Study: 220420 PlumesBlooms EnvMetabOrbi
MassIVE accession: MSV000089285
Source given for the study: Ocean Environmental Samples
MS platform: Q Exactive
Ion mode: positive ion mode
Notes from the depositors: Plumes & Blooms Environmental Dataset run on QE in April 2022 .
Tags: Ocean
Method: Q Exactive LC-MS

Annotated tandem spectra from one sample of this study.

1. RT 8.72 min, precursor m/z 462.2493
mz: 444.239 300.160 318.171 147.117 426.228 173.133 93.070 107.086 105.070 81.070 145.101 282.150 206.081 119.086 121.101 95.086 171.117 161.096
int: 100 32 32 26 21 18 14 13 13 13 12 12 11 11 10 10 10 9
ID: Ion C25H36NO7+, likely [M+H]+ of C25H35NO7; structure open.
Peak assignments: m/z 81.070 C6H9+; m/z 93.070 C7H9+; m/z 95.086 C7H11+; m/z 105.070 C8H9+; m/z 107.086 C8H11+; m/z 119.086 C9H11+; m/z 121.101 C9H13+; m/z 145.101 C11H13+; m/z 147.117 C11H15+; m/z 161.096 C11H13O+; m/z 171.117 C13H15+; m/z 173.133 C13H17+; m/z 206.081 C11H12NO3+; m/z 282.150 C18H20NO2+; m/z 300.160 C18H22NO3+; m/z 318.171 C18H24NO4+; m/z 426.228 C25H32NO5+; m/z 444.239 C25H34NO6+

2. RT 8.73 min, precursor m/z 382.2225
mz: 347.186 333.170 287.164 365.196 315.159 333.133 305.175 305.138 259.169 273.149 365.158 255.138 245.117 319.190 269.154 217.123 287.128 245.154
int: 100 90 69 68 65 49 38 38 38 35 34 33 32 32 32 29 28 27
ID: Ion C20H32NO6+, likely [M+NH4]+ of C20H28O6; structure open.
Peak assignments: m/z 217.123 C14H17O2+; m/z 245.154 C16H21O2+; m/z 255.138 C17H19O2+; m/z 259.169 C17H23O2+; m/z 269.154 C18H21O2+; m/z 273.149 C17H21O3+; m/z 287.128 C17H19O4+; m/z 287.164 C18H23O3+; m/z 305.138 C17H21O5+; m/z 305.175 C18H25O4+; m/z 315.159 C19H23O4+; m/z 319.190 C19H27O4+; m/z 333.170 C19H25O5+; m/z 347.186 C20H27O5+; m/z 365.196 C20H29O6+

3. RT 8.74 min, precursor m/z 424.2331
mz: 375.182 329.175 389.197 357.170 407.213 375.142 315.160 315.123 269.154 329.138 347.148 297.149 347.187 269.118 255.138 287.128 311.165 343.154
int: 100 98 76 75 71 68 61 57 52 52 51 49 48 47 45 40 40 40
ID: Ion C22H34NO7+, likely [M+NH4]+ of C22H30O7; structure open.
Peak assignments: m/z 297.149 C19H21O3+; m/z 311.165 C20H23O3+; m/z 315.160 C19H23O4+; m/z 329.138 C19H21O5+; m/z 329.175 C20H25O4+; m/z 343.154 C20H23O5+; m/z 347.148 C19H23O6+; m/z 347.187 C20H27O5+; m/z 357.170 C21H25O5+; m/z 375.182 C21H27O6+; m/z 389.197 C22H29O6+

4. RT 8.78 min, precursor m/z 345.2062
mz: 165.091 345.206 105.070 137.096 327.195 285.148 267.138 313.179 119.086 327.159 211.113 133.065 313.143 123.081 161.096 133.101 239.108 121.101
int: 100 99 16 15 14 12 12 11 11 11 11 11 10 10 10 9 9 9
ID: Ion formula C21H29O4+; adduct and structure open.
Peak assignments: m/z 105.070 C8H9+; m/z 119.086 C9H11+; m/z 121.101 C9H13+; m/z 123.081 C8H11O+; m/z 133.065 C9H9O+; m/z 133.101 C10H13+; m/z 137.096 C9H13O+; m/z 161.096 C11H13O+; m/z 165.091 C10H13O2+; m/z 211.113 C15H15O+; m/z 267.138 C18H19O2+; m/z 285.148 C18H21O3+; m/z 313.179 C20H25O3+; m/z 327.195 C21H27O3+; m/z 345.206 precursor

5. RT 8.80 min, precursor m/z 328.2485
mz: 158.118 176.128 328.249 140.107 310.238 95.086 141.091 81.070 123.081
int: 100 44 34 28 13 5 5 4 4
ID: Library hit: CC(C)CC1NC(=O)CCCCCCCC(C)OC(=O)CC1O; C18H33NO4; [M+H]+.
Peak assignments: m/z 123.081 C8H11O+; m/z 140.107 C8H14NO+; m/z 158.118 C8H16NO2+; m/z 176.128 C8H18NO3+; m/z 310.238 C18H32NO3+; m/z 328.249 precursor

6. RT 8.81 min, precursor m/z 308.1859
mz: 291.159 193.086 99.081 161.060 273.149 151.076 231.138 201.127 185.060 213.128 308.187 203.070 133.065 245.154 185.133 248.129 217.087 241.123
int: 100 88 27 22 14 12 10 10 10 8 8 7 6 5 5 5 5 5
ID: Ion C17H26NO4+, likely [M+NH4]+ of C17H22O4; structure open.
Peak assignments: m/z 99.081 C6H11O+; m/z 133.065 C9H9O+; m/z 151.076 C9H11O2+; m/z 161.060 C10H9O2+; m/z 185.133 C14H17+; m/z 193.086 C11H13O3+; m/z 201.127 C14H17O+; m/z 213.128 C15H17O+; m/z 231.138 C15H19O2+; m/z 241.123 C16H17O2+; m/z 245.154 C16H21O2+; m/z 248.129 C14H18NO3+; m/z 273.149 C17H21O3+; m/z 291.159 C17H23O4+; m/z 308.187 precursor

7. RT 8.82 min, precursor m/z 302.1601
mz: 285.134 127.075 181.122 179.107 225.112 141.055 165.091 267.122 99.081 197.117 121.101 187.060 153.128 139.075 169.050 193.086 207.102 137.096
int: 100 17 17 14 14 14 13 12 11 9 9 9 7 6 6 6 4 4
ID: Ion C14H24NO6+, likely [M+NH4]+ of C14H20O6; structure open.
Peak assignments: m/z 99.081 C6H11O+; m/z 121.101 C9H13+; m/z 127.075 C7H11O2+; m/z 137.096 C9H13O+; m/z 139.075 C8H11O2+; m/z 141.055 C7H9O3+; m/z 153.128 C10H17O+; m/z 165.091 C10H13O2+; m/z 169.050 C8H9O4+; m/z 179.107 C11H15O2+; m/z 181.122 C11H17O2+; m/z 187.060 C8H11O5+; m/z 193.086 C11H13O3+; m/z 197.117 C11H17O3+; m/z 207.102 C12H15O3+; m/z 225.112 C12H17O4+; m/z 267.122 C14H19O5+; m/z 285.134 C14H21O6+

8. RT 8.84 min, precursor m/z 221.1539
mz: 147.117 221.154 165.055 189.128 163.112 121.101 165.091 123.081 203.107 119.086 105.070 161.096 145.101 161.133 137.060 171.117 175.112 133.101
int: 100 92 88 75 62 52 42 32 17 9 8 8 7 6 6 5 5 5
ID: Ion formula C14H21O2+; adduct and structure open.
Peak assignments: m/z 105.070 C8H9+; m/z 119.086 C9H11+; m/z 121.101 C9H13+; m/z 123.081 C8H11O+; m/z 133.101 C10H13+; m/z 137.060 C8H9O2+; m/z 145.101 C11H13+; m/z 147.117 C11H15+; m/z 161.096 C11H13O+; m/z 161.133 C12H17+; m/z 163.112 C11H15O+; m/z 165.091 C10H13O2+; m/z 171.117 C13H15+; m/z 175.112 C12H15O+; m/z 189.128 C13H17O+; m/z 221.154 precursor

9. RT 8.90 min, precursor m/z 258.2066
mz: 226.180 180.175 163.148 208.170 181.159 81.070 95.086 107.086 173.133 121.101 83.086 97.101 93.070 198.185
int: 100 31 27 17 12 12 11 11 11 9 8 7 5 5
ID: Ion formula C14H28NO3+; adduct and structure open.
Peak assignments: m/z 81.070 C6H9+; m/z 83.086 C6H11+; m/z 93.070 C7H9+; m/z 95.086 C7H11+; m/z 97.101 C7H13+; m/z 107.086 C8H11+; m/z 121.101 C9H13+; m/z 163.148 C12H19+; m/z 173.133 C13H17+; m/z 180.175 C12H22N+; m/z 181.159 C12H21O+; m/z 198.185 C12H24NO+; m/z 208.170 C13H22NO+; m/z 226.180 C13H24NO2+

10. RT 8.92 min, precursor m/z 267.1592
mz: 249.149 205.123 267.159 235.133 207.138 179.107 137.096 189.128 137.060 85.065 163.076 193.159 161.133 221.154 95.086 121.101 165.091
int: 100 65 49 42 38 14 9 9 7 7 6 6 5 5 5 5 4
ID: Ion formula C15H23O4+; adduct and structure open.
Peak assignments: m/z 85.065 C5H9O+; m/z 95.086 C7H11+; m/z 121.101 C9H13+; m/z 137.060 C8H9O2+; m/z 137.096 C9H13O+; m/z 161.133 C12H17+; m/z 163.076 C10H11O2+; m/z 165.091 C10H13O2+; m/z 179.107 C11H15O2+; m/z 189.128 C13H17O+; m/z 193.159 C13H21O+; m/z 205.123 C13H17O2+; m/z 207.138 C13H19O2+; m/z 221.154 C14H21O2+; m/z 235.133 C14H19O3+; m/z 249.149 C15H21O3+; m/z 267.159 precursor

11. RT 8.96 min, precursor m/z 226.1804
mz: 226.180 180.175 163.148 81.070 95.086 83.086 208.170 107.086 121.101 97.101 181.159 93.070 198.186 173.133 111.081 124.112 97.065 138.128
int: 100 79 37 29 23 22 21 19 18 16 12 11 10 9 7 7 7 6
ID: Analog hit: Brassylic acid | O=C(O)CCCCCCCCCCCC(=O)O | [M+H-H2O]+ | delta -0.9840 | +HN -O. (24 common, 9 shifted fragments) Ion formula C13H24NO2+. Suggests O replaced by NH (such as acid to amide). Treat the relationship as a lead only. Possibly an in-source product of 9.
Peak assignments: m/z 81.070 C6H9+; m/z 83.086 C6H11+; m/z 93.070 C7H9+; m/z 95.086 C7H11+; m/z 97.065 C6H9O+; m/z 97.101 C7H13+; m/z 107.086 C8H11+; m/z 111.081 C7H11O+; m/z 121.101 C9H13+; m/z 124.112 C8H14N+; m/z 138.128 C9H16N+; m/z 163.148 C12H19+; m/z 173.133 C13H17+; m/z 180.175 C12H22N+; m/z 181.159 C12H21O+; m/z 208.170 C13H22NO+; m/z 226.180 precursor

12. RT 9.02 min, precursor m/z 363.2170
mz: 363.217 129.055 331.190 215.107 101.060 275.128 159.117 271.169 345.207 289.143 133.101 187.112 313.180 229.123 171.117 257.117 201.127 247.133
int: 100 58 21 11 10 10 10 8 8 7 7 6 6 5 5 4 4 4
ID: Ion formula C21H31O5+; adduct and structure open.
Peak assignments: m/z 101.060 C5H9O2+; m/z 129.055 C6H9O3+; m/z 133.101 C10H13+; m/z 159.117 C12H15+; m/z 171.117 C13H15+; m/z 187.112 C13H15O+; m/z 201.127 C14H17O+; m/z 215.107 C14H15O2+; m/z 229.123 C15H17O2+; m/z 247.133 C15H19O3+; m/z 271.169 C18H23O2+; m/z 275.128 C16H19O4+; m/z 289.143 C17H21O4+; m/z 313.180 C20H25O3+; m/z 331.190 C20H27O4+; m/z 345.207 C21H29O4+; m/z 363.217 precursor

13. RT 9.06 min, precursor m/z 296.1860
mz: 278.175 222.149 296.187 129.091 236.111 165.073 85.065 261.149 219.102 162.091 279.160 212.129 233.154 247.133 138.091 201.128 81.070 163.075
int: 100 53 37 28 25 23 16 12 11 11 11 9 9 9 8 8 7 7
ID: Ion formula C16H26NO4+; adduct and structure open.
Peak assignments: m/z 81.070 C6H9+; m/z 85.065 C5H9O+; m/z 129.091 C7H13O2+; m/z 138.091 C8H12NO+; m/z 162.091 C10H12NO+; m/z 163.075 C10H11O2+; m/z 201.128 C14H17O+; m/z 212.129 C11H18NO3+; m/z 219.102 C13H15O3+; m/z 222.149 C13H20NO2+; m/z 233.154 C15H21O2+; m/z 247.133 C15H19O3+; m/z 261.149 C16H21O3+; m/z 278.175 C16H24NO3+; m/z 279.160 C16H23O4+; m/z 296.187 precursor

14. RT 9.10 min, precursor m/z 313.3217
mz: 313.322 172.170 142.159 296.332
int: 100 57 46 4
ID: Ion C19H41N2O+, likely [M+H]+ of C19H40N2O; structure open. Likely class: Carboxylic acids and derivatives.
Peak assignments: m/z 142.159 C9H20N+; m/z 172.170 C10H22NO+; m/z 313.322 precursor
Possible structures for C19H40N2O [M+H]+ (probability): CCCCCCCCNCCC(=O)NCCCCCCCC (in silico) 10%; not listed 90%

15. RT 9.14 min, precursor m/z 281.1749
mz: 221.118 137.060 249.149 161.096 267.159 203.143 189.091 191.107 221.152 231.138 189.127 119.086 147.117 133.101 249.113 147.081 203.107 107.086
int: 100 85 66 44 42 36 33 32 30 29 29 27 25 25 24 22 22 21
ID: Ion C16H25O4+, likely [M+H]+ of C16H24O4; structure open.
Peak assignments: m/z 107.086 C8H11+; m/z 119.086 C9H11+; m/z 133.101 C10H13+; m/z 137.060 C8H9O2+; m/z 147.081 C10H11O+; m/z 147.117 C11H15+; m/z 161.096 C11H13O+; m/z 189.127 C13H17O+; m/z 191.107 C12H15O2+; m/z 203.107 C13H15O2+; m/z 203.143 C14H19O+; m/z 221.118 C13H17O3+; m/z 231.138 C15H19O2+; m/z 249.149 C15H21O3+; m/z 267.159 C15H23O4+

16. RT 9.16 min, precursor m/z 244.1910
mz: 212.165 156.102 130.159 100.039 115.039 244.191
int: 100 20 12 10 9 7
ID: Ion C13H26NO3+, likely [M+H]+ of C13H25NO3; structure open. Likely class: Fatty Acyls.
Peak assignments: m/z 100.039 C4H6NO2+; m/z 115.039 C5H7O3+; m/z 130.159 C8H20N+; m/z 156.102 C8H14NO2+; m/z 212.165 C12H22NO2+; m/z 244.191 precursor
Possible structures for C13H25NO3 [M+H]+ (probability): methyl 4-[bis(2-methylpropyl)amino]-4-oxobutanoate, COC(=O)CCC(=O)N(CC(C)C)CC(C)C 24%; CCCCN(CCCC)C(=O)CCC(=O)OC (in silico) 15%; not listed 61%

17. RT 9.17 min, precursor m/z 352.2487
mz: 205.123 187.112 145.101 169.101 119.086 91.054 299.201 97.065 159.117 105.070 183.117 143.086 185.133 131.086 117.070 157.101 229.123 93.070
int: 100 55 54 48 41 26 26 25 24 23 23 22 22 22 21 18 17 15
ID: Ion C20H34NO4+, likely [M+NH4]+ of C20H30O4; structure open.
Peak assignments: m/z 91.054 C7H7+; m/z 93.070 C7H9+; m/z 97.065 C6H9O+; m/z 105.070 C8H9+; m/z 117.070 C9H9+; m/z 119.086 C9H11+; m/z 131.086 C10H11+; m/z 143.086 C11H11+; m/z 145.101 C11H13+; m/z 157.101 C12H13+; m/z 159.117 C12H15+; m/z 169.101 C13H13+; m/z 183.117 C14H15+; m/z 185.133 C14H17+; m/z 187.112 C13H15O+; m/z 205.123 C13H17O2+; m/z 299.201 C20H27O2+

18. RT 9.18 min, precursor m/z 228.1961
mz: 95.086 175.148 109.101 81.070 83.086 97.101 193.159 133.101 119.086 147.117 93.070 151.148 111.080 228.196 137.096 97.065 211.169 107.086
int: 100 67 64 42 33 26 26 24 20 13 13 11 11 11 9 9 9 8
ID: Ion formula C13H26NO2+; adduct and structure open. Likely class: Fatty Acyls.
Peak assignments: m/z 81.070 C6H9+; m/z 83.086 C6H11+; m/z 93.070 C7H9+; m/z 95.086 C7H11+; m/z 97.065 C6H9O+; m/z 97.101 C7H13+; m/z 107.086 C8H11+; m/z 109.101 C8H13+; m/z 111.080 C7H11O+; m/z 119.086 C9H11+; m/z 133.101 C10H13+; m/z 147.117 C11H15+; m/z 151.148 C11H19+; m/z 175.148 C13H19+; m/z 193.159 C13H21O+; m/z 211.169 C13H23O2+; m/z 228.196 precursor

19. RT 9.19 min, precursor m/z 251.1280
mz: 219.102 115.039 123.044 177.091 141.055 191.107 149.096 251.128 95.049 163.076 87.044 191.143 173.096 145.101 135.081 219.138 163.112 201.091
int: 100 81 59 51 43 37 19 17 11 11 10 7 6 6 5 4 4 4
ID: Ion C14H19O4+, likely [M+H]+ of C14H18O4; structure open.
Peak assignments: m/z 87.044 C4H7O2+; m/z 95.049 C6H7O+; m/z 115.039 C5H7O3+; m/z 123.044 C7H7O2+; m/z 135.081 C9H11O+; m/z 141.055 C7H9O3+; m/z 145.101 C11H13+; m/z 149.096 C10H13O+; m/z 163.076 C10H11O2+; m/z 163.112 C11H15O+; m/z 173.096 C12H13O+; m/z 177.091 C11H13O2+; m/z 191.107 C12H15O2+; m/z 201.091 C13H13O2+; m/z 219.102 C13H15O3+; m/z 251.128 precursor

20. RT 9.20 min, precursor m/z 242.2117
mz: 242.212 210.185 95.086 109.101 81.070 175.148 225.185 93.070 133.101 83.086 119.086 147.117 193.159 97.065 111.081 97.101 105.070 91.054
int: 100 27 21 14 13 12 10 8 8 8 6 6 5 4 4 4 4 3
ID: Ion formula C14H28NO2+; adduct and structure open.
Peak assignments: m/z 81.070 C6H9+; m/z 83.086 C6H11+; m/z 91.054 C7H7+; m/z 93.070 C7H9+; m/z 95.086 C7H11+; m/z 97.065 C6H9O+; m/z 97.101 C7H13+; m/z 105.070 C8H9+; m/z 109.101 C8H13+; m/z 111.081 C7H11O+; m/z 119.086 C9H11+; m/z 133.101 C10H13+; m/z 147.117 C11H15+; m/z 175.148 C13H19+; m/z 193.159 C13H21O+; m/z 210.185 C13H24NO+; m/z 225.185 C14H25O2+; m/z 242.212 precursor

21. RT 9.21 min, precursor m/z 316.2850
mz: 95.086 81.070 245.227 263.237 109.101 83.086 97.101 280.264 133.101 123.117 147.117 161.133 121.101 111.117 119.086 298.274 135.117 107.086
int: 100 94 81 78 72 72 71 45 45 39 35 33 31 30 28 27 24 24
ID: Ion formula C18H38NO3+; adduct and structure open.
Peak assignments: m/z 81.070 C6H9+; m/z 83.086 C6H11+; m/z 95.086 C7H11+; m/z 97.101 C7H13+; m/z 107.086 C8H11+; m/z 109.101 C8H13+; m/z 111.117 C8H15+; m/z 119.086 C9H11+; m/z 121.101 C9H13+; m/z 123.117 C9H15+; m/z 133.101 C10H13+; m/z 135.117 C10H15+; m/z 147.117 C11H15+; m/z 161.133 C12H17+; m/z 245.227 C18H29+; m/z 263.237 C18H31O+; m/z 280.264 C18H34NO+; m/z 298.274 C18H36NO2+

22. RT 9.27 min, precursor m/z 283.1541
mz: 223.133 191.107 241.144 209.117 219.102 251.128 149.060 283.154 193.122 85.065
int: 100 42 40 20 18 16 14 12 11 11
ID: Ion formula C15H23O5+; adduct and structure open.
Peak assignments: m/z 85.065 C5H9O+; m/z 149.060 C9H9O2+; m/z 191.107 C12H15O2+; m/z 193.122 C12H17O2+; m/z 209.117 C12H17O3+; m/z 219.102 C13H15O3+; m/z 223.133 C13H19O3+; m/z 241.144 C13H21O4+; m/z 251.128 C14H19O4+; m/z 283.154 precursor

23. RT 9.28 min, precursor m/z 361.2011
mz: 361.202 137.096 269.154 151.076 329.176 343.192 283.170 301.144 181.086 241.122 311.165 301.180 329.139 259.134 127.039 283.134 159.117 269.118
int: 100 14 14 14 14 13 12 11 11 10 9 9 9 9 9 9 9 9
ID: Ion formula C21H29O5+; adduct and structure open.
Peak assignments: m/z 127.039 C6H7O3+; m/z 137.096 C9H13O+; m/z 151.076 C9H11O2+; m/z 159.117 C12H15+; m/z 181.086 C10H13O3+; m/z 241.122 C16H17O2+; m/z 259.134 C16H19O3+; m/z 269.154 C18H21O2+; m/z 283.134 C18H19O3+; m/z 283.170 C19H23O2+; m/z 301.144 C18H21O4+; m/z 301.180 C19H25O3+; m/z 311.165 C20H23O3+; m/z 329.176 C20H25O4+; m/z 343.192 C21H27O4+; m/z 361.202 precursor

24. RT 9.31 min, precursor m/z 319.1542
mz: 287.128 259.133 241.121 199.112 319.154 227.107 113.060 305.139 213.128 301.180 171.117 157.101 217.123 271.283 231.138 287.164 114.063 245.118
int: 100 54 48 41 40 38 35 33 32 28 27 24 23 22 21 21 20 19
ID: Ion formula C18H23O5+; adduct and structure open.
Peak assignments: m/z 113.060 C6H9O2+; m/z 157.101 C12H13+; m/z 171.117 C13H15+; m/z 199.112 C14H15O+; m/z 213.128 C15H17O+; m/z 217.123 C14H17O2+; m/z 227.107 C15H15O2+; m/z 231.138 C15H19O2+; m/z 245.118 C15H17O3+; m/z 259.133 C16H19O3+; m/z 287.128 C17H19O4+; m/z 305.139 C17H21O5+; m/z 319.154 precursor

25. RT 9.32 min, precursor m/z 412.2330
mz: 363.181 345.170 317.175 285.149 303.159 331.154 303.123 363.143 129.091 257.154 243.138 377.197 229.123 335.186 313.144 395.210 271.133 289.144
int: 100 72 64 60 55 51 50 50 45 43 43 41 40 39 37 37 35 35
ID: Ion C21H34NO7+, likely [M+NH4]+ of C21H30O7; structure open.
Peak assignments: m/z 129.091 C7H13O2+; m/z 285.149 C18H21O3+; m/z 303.159 C18H23O4+; m/z 313.144 C19H21O4+; m/z 317.175 C19H25O4+; m/z 331.154 C19H23O5+; m/z 335.186 C19H27O5+; m/z 345.170 C20H25O5+; m/z 363.181 C20H27O6+; m/z 377.197 C21H29O6+

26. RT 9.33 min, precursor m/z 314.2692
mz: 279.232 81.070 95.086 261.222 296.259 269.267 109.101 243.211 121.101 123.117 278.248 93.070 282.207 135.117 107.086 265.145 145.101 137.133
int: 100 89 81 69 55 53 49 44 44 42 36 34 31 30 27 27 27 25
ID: Ion formula C18H36NO3+; adduct and structure open.
Peak assignments: m/z 81.070 C6H9+; m/z 93.070 C7H9+; m/z 95.086 C7H11+; m/z 107.086 C8H11+; m/z 109.101 C8H13+; m/z 121.101 C9H13+; m/z 123.117 C9H15+; m/z 135.117 C10H15+; m/z 137.133 C10H17+; m/z 145.101 C11H13+; m/z 243.211 C18H27+; m/z 261.222 C18H29O+; m/z 278.248 C18H32NO+; m/z 279.232 C18H31O2+; m/z 296.259 C18H34NO2+

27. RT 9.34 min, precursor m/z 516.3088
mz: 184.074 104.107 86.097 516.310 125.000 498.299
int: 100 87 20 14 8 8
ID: Lipid: LPC 18:4 (C26H46NO7P, [M+H]+).
Peak assignments: m/z 86.097 C5H12N+; m/z 104.107 C5H14NO+; m/z 125.000 C2H6O4P+; m/z 184.074 C5H15NO4P+; m/z 498.299 C26H45NO6P+; m/z 516.310 precursor

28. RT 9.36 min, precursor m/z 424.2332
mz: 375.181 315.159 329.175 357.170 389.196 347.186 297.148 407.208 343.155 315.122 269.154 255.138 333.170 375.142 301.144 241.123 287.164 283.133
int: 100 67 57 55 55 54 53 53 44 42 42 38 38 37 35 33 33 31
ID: Ion C22H34NO7+, likely [M+NH4]+ of C22H30O7; structure open.
Peak assignments: m/z 287.164 C18H23O3+; m/z 297.148 C19H21O3+; m/z 315.159 C19H23O4+; m/z 329.175 C20H25O4+; m/z 333.170 C19H25O5+; m/z 343.155 C20H23O5+; m/z 347.186 C20H27O5+; m/z 357.170 C21H25O5+; m/z 375.181 C21H27O6+; m/z 389.196 C22H29O6+; m/z 407.208 C22H31O7+

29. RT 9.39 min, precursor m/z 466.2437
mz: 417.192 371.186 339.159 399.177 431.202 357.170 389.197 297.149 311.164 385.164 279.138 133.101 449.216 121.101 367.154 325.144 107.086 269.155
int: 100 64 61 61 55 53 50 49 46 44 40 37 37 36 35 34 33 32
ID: Ion C24H36NO8+, likely [M+NH4]+ of C24H32O8; structure open.
Peak assignments: m/z 107.086 C8H11+; m/z 121.101 C9H13+; m/z 133.101 C10H13+; m/z 269.155 C18H21O2+; m/z 339.159 C21H23O4+; m/z 357.170 C21H25O5+; m/z 367.154 C22H23O5+; m/z 371.186 C22H27O5+; m/z 385.164 C22H25O6+; m/z 389.197 C22H29O6+; m/z 417.192 C23H29O7+
